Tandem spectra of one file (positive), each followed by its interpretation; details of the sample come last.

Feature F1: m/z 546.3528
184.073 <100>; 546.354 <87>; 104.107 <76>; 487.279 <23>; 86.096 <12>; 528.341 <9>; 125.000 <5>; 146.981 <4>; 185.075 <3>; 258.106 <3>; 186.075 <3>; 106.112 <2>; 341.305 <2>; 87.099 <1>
C28H53NO7P+; most likely C28H52NO7P as [M+H]+. No structure assigned. Class: Glycerophospholipids. Retention time: 418 s.

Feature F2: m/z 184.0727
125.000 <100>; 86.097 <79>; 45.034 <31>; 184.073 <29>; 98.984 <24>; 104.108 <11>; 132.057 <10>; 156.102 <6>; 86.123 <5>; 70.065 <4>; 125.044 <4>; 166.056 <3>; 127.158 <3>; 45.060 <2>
The ion is C5H15NO4P+. Retention time: 438 s.

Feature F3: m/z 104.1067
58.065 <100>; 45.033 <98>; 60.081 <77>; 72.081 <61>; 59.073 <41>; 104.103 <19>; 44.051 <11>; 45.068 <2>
[M]+ of C5H14NO. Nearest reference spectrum Choline, C[N+](C)(C)CCO; the fit is partial, so an isomer is as likely. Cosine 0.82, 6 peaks. Retention time: 441 s.

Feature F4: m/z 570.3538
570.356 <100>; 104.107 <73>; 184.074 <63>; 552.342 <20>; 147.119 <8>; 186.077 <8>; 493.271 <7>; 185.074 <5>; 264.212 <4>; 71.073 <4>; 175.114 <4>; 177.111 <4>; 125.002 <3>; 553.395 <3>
LPC 22:5, C30H52NO7P, [M+H]+; lysophosphatidylcholine by its class-specific fragments. Retention time: 466 s.

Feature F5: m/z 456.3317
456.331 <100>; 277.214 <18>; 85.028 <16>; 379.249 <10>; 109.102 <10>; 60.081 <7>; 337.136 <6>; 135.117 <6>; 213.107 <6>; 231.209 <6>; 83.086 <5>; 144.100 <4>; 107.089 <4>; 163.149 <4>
acylcarnitine; CAR 18:2;O2; C25H45NO6; [M+H]+. Retention time: 471 s.

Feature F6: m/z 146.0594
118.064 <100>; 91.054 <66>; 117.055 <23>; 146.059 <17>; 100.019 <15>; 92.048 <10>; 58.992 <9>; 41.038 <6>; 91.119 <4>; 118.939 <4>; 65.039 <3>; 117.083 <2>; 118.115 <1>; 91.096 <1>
The ion is C9H8NO+. Retention time: 483 s.

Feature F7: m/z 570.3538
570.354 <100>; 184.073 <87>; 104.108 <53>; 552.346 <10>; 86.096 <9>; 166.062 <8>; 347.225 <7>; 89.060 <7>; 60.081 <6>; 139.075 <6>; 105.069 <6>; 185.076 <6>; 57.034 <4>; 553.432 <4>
Fragments are those of a lysophosphatidylcholine. Mass fits LPC 22:5, C30H52NO7P, as [M+H]+. Retention time: 511 s.

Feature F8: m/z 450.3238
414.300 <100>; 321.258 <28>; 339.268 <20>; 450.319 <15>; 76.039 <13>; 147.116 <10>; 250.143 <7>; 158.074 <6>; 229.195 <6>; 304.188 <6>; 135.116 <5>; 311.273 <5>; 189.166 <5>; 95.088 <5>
Glycoursodeoxycholic acid, CC(CCC(=O)NCC(=O)O)C1CCC2C3C(O)CC4CC(O)CCC4(C)C3CCC12C or a close isomer (C26H43NO5, [M+H]+). Class: Steroids and steroid derivatives. Retention time: 546 s.
Structure candidates for C26H43NO5 [M+H]+, most likely first: glycodeoxycholic acid, CC(CCC(=O)NCC(=O)O)C1CCC2C3CCC4CC(O)CCC4(C)C3CC(O)C12C: 0.30 | Glycoursodeoxycholic acid, CC(CCC(=O)NCC(=O)O)C1CCC2C3C(O)CC4CC(O)CCC4(C)C3CCC12C: 0.11 | other: 0.59

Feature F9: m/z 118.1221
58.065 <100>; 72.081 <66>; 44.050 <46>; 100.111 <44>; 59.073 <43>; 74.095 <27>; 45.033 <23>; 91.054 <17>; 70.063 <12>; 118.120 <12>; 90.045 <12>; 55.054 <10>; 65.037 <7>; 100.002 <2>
Level 3: C6H15NO | [M+H]+ | N,N-Diethylethanolamine or isomer | CCN(CC)CCO. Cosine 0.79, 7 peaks. Retention time: 546 s.

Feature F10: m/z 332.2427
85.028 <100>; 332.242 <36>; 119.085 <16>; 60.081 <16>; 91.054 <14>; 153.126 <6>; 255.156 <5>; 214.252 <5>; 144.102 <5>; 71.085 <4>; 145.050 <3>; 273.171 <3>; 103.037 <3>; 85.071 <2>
Level 3: CAR 10:0;O | C17H33NO5 | [M+H]+. Retention time: 549 s.

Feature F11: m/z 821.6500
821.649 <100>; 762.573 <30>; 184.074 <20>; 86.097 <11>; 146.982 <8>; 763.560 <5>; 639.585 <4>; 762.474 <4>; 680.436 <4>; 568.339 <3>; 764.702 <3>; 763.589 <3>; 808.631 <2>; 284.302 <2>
C46H91N2NaO6P+; most likely C46H91N2O6P as [M+Na]+. No structure assigned. Retention time: 562 s.

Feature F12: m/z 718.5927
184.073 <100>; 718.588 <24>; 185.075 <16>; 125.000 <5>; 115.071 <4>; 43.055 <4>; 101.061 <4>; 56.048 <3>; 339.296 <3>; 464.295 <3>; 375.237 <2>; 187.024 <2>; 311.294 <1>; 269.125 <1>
No confident match or formula. Retention time: 571 s.

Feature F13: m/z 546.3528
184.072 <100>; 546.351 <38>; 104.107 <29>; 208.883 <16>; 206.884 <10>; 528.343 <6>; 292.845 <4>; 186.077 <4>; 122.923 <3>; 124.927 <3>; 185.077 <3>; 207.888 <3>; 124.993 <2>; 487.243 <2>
lysophosphatidylcholine; LPC 20:3; C28H52NO7P; [M+H]+. Double-bond position and branching are not determined. Retention time: 635 s.

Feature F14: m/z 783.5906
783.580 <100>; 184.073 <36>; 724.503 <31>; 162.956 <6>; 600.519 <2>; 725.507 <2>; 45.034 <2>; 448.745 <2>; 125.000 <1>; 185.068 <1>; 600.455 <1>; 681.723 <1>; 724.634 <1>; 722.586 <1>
No annotation. Retention time: 637 s.

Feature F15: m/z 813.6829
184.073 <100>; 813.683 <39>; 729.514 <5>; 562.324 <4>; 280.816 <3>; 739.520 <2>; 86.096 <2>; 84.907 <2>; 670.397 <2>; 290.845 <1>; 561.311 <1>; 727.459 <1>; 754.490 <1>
Fragments are those of a sphingomyelin. Mass fits SM 42:2;O2, C47H93N2O6P, as [M+H]+. Retention time: 645 s.

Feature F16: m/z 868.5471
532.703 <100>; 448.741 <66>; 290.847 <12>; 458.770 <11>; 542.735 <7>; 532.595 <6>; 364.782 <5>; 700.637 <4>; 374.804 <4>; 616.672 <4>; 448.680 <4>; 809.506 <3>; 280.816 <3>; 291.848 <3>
Unknown. Retention time: 670 s.

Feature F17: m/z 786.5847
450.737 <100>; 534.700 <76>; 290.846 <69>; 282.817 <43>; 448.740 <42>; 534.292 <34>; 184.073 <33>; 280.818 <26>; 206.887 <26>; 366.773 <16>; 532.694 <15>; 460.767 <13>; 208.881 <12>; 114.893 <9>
No confident match or formula. Retention time: 674 s.

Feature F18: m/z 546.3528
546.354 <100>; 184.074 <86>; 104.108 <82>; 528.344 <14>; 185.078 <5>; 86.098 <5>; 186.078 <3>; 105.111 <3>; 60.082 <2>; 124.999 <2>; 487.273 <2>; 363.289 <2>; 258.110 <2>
Lipid: LPC 20:3 (C28H52NO7P, [M+H]+). Retention time: 724 s.

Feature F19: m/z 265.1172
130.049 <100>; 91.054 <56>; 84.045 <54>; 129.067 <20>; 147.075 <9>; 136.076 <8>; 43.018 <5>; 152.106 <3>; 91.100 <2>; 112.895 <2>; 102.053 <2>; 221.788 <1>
[M+H]+ of Phenylacetylglutamine (C13H16N2O4); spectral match. c1ccccc1CC(O)=NC(CCC(=N)O)C(=O)O. Class: Organic acids and derivatives > Carboxylic acids and derivatives. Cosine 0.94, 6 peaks. Retention time: 744 s.

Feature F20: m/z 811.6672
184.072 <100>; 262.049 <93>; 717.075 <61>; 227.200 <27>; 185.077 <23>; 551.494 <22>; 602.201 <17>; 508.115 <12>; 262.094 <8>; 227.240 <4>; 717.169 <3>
Lipid: SM 42:3;O2 (C47H91N2O6P, [M+H]+). Retention time: 844 s.

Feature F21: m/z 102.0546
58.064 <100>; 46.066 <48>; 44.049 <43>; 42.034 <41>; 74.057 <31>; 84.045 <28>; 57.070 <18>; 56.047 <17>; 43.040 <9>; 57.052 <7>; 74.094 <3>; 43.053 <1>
C4H8NO2+; most likely C4H7NO2 as [M+H]+. No structure assigned. Retention time: 852 s.
Structure candidates for C4H7NO2 [M+H]+, most likely first: 3-(dimethylamino)oxiran-2-one, CN(C)C1OC1=O: 0.10 | 1-methylaziridine-2-carboxylic acid, CN1CC1C(=O)O: 0.07 | other: 0.83

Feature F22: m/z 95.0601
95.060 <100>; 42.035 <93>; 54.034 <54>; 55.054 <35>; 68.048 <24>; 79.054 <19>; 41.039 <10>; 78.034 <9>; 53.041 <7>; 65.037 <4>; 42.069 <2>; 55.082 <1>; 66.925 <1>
The ion is C5H7N2+. Retention time: 857 s.

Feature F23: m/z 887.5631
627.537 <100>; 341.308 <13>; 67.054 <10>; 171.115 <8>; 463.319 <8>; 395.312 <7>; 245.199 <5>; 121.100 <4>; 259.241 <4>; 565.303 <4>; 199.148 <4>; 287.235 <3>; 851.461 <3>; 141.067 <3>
C47H84O13P+; most likely C47H83O13P as [M+H]+. No structure assigned. Class: Glycerophospholipids. Retention time: 872 s.

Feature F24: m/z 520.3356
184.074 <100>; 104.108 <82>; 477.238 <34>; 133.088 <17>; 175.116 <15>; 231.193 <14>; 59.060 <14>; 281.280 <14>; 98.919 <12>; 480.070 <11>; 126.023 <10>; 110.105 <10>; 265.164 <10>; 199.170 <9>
lysophosphatidylcholine; LPC 18:2; C26H50NO7P; [M+H]+. Retention time: 877 s.

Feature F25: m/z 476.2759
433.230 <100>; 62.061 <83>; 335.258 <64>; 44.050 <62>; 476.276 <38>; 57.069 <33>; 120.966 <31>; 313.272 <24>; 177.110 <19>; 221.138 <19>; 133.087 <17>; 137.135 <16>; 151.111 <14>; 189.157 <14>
[M+H]+ of LPE 18:3, C23H42NO7P (rule-based lipid annotation). Double-bond position and branching are not determined. Retention time: 879 s.

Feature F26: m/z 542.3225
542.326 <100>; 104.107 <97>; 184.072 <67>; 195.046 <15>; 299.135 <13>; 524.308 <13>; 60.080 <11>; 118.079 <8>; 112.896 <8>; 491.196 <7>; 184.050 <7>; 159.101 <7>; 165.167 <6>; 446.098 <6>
[M+H]+ of LPC 20:5, C28H48NO7P (rule-based lipid annotation). Retention time: 887 s.

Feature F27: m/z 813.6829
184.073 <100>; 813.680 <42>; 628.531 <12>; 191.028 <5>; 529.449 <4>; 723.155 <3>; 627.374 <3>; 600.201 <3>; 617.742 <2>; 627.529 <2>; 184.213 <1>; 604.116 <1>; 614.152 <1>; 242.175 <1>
Lipid: SM 42:2;O2 (C47H93N2O6P, [M+H]+). Retention time: 887 s.

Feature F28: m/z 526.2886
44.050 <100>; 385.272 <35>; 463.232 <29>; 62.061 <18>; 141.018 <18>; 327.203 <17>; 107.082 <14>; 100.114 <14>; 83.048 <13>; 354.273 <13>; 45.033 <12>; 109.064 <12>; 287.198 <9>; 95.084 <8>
Level 3: LPE 22:6 | C27H44NO7P | [M+H]+. Retention time: 916 s.

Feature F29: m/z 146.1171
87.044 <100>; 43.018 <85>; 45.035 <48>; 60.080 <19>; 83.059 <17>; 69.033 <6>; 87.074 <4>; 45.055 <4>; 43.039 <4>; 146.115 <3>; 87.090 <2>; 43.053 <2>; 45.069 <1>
C7H16NO2+; most likely C7H16NO2 as [M]+. No structure assigned. Retention time: 973 s.
Structure candidates for C7H16NO2 [M]+, most likely first: Deoxycarnitine, C[N+](C)(C)CCCC(=O)O: 0.48 | Acetylcholine, CC(=O)OCC[N+](C)(C)C: 0.10 | other: 0.42

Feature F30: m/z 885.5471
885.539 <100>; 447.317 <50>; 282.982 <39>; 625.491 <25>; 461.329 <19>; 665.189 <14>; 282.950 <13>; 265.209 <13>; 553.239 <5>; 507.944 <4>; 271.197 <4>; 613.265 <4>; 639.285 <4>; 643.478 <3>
Unassigned. Retention time: 1083 s.

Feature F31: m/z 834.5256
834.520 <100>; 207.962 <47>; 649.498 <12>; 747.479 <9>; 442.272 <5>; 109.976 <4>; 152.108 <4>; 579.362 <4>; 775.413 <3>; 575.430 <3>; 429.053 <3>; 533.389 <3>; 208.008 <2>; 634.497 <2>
No annotation. Retention time: 1143 s.

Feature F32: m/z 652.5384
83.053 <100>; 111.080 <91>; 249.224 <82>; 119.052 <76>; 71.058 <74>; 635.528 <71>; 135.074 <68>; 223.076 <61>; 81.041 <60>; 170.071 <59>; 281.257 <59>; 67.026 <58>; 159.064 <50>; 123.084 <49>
No annotation. Retention time: 1149 s.

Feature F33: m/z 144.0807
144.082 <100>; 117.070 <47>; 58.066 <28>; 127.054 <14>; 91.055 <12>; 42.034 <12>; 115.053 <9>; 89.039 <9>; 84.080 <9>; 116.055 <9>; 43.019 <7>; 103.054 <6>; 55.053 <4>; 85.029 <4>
The ion is C10H10N+. Retention time: 1207 s.

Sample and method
Organism: Homo sapiens
Mass spectrometer: 6545 Q-TOF LC/MS
Dose: 10 uL injection
Gradient duration: 120 min
Dataset: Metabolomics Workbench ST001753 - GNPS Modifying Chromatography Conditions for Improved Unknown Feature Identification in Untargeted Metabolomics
Tags: GNPS
